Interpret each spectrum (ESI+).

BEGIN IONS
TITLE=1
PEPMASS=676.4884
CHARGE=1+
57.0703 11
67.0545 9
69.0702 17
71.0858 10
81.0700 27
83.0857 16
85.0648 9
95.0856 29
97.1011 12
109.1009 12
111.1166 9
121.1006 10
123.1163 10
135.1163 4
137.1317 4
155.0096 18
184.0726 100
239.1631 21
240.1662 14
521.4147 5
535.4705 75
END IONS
Composition C36H71NO8P+; not identified further. Class: Glycerophospholipids. Confidence 1.00. Eluted at 1262 s.
Peaks:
- 57.0703: C4H9+
- 67.0545: C5H7+
- 69.0702: C5H9+
- 71.0858: C5H11+
- 81.0700: C6H9+
- 83.0857: C6H11+
- 85.0648: C5H9O+
- 95.0856: C7H11+
- 97.1011: C7H13+
- 109.1009: C8H13+
- 111.1166: C8H15+
- 121.1006: C9H13+
- 123.1163: C9H15+
- 135.1163: C10H15+
- 137.1317: C10H17+
- 155.0096: C3H8O5P+
- 184.0726: C5H15NO4P+
- 239.1631: C14H23O3+
- 535.4705: C34H63O4+

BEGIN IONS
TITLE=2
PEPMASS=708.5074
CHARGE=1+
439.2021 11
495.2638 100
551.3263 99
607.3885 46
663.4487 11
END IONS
Unknown. Eluted at 1264 s.

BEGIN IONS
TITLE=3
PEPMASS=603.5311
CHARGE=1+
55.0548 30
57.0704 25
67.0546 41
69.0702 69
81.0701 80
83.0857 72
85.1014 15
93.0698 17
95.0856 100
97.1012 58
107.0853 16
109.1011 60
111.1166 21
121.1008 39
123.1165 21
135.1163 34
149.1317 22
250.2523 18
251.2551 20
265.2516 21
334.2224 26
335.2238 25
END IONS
Ion C39H71O4+, likely [M+H-H2O]+ of C39H72O5; structure open. Class: Glycerolipids. Confidence 0.93. Eluted at 1265 s.
Peaks:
- 55.0548: C4H7+
- 57.0704: C4H9+
- 67.0546: C5H7+
- 69.0702: C5H9+
- 81.0701: C6H9+
- 83.0857: C6H11+
- 85.1014: C6H13+
- 93.0698: C7H9+
- 95.0856: C7H11+
- 97.1012: C7H13+
- 107.0853: C8H11+
- 109.1011: C8H13+
- 111.1166: C8H15+
- 121.1008: C9H13+
- 123.1165: C9H15+
- 135.1163: C10H15+
- 149.1317: C11H17+
- 265.2516: C18H33O+

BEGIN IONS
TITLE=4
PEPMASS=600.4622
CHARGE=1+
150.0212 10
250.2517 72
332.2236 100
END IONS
Composition C34H66NO5S+; not identified further. Class: Fatty Acyls. Confidence 0.91. Eluted at 1264 s.
Chance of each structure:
- 0.19 Flavocristamide A, CC(C)CCCCCCCCCC=CC(O)C(CS(=O)(=O)O)NC(=O)CC(O)CCCCCCCCCCCC(C)C as [M+H-H2O]+
- 0.05 CCCCCCCC=CCCCCCCCC(=O)NC(CS(=O)(=O)O)C(O)C=CCCCCCCCCCCCC as [M+H]+
- 0.76 something else
Peaks:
- 150.0212: C4H8NO3S+
- 250.2517: C17H32N+
- 332.2236: C17H34NO3S+

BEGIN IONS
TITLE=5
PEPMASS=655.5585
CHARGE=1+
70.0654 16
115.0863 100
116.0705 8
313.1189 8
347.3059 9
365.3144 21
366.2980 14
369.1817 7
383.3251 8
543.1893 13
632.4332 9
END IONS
Ion C38H75N2O6+, likely [M+H]+ of C38H74N2O6; structure open. Class: Carboxylic acids and derivatives. Confidence 0.94. Eluted at 1263 s.
Chance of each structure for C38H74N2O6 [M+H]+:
- 0.09 CC(C)CCCCCCCCCCCC(CC(=O)NC(CCCN)C(=O)O)OC(=O)CC(O)CCCCCCCCCCC(C)C (in silico)
- 0.07 CC(C)CCCCCCCCCCCC(O)CC(=O)NC(CCCN)C(=O)OC(CCCCCCCCCCC(C)C)CC(=O)O (in silico)
- 0.84 something else
Peaks:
- 70.0654: C4H8N+
- 115.0863: C5H11N2O+
- 116.0705: C5H10NO2+
- 347.3059: C22H39N2O+
- 365.3144: C22H41N2O2+
- 366.2980: C22H40NO3+
- 383.3251: C22H43N2O3+

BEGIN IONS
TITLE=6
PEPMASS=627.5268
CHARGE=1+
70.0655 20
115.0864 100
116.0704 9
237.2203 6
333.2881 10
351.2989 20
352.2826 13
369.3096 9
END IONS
Ion C36H71N2O6+, likely [M+H]+ of C36H70N2O6; structure open. Class: Carboxylic acids and derivatives. Confidence 0.92. Eluted at 1263 s.
Peaks:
- 70.0655: C4H8N+
- 115.0864: C5H11N2O+
- 116.0704: C5H10NO2+
- 237.2203: C16H29O+
- 333.2881: C21H37N2O+
- 351.2989: C21H39N2O2+
- 352.2826: C21H38NO3+
- 369.3096: C21H41N2O3+

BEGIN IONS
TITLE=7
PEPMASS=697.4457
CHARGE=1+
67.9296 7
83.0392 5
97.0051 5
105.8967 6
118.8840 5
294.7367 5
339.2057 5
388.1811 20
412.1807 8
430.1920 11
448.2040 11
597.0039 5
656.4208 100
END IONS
Unassigned. Eluted at 1266 s.

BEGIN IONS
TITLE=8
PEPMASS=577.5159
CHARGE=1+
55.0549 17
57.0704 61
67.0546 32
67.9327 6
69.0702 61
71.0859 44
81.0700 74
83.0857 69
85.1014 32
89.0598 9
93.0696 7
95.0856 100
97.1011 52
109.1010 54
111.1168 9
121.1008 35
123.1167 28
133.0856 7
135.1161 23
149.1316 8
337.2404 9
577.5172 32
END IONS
Ion formula probably C37H69O4+. Eluted at 1265 s.
Peaks:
- 55.0549: C4H7+
- 57.0704: C4H9+
- 67.0546: C5H7+
- 69.0702: C5H9+
- 71.0859: C5H11+
- 81.0700: C6H9+
- 83.0857: C6H11+
- 85.1014: C6H13+
- 93.0696: C7H9+
- 95.0856: C7H11+
- 97.1011: C7H13+
- 109.1010: C8H13+
- 111.1168: C8H15+
- 121.1008: C9H13+
- 123.1167: C9H15+
- 135.1161: C10H15+
- 149.1316: C11H17+
- 577.5172: precursor

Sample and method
Sample origin: Postechiella marina
Mass spectrometer: Q Exactive Plus
Preparation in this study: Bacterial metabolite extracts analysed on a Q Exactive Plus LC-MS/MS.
Setting: Wadden Sea isolate
Material: bacterial metabolite extract
Data set: microbeMASST submission MPI Bremen
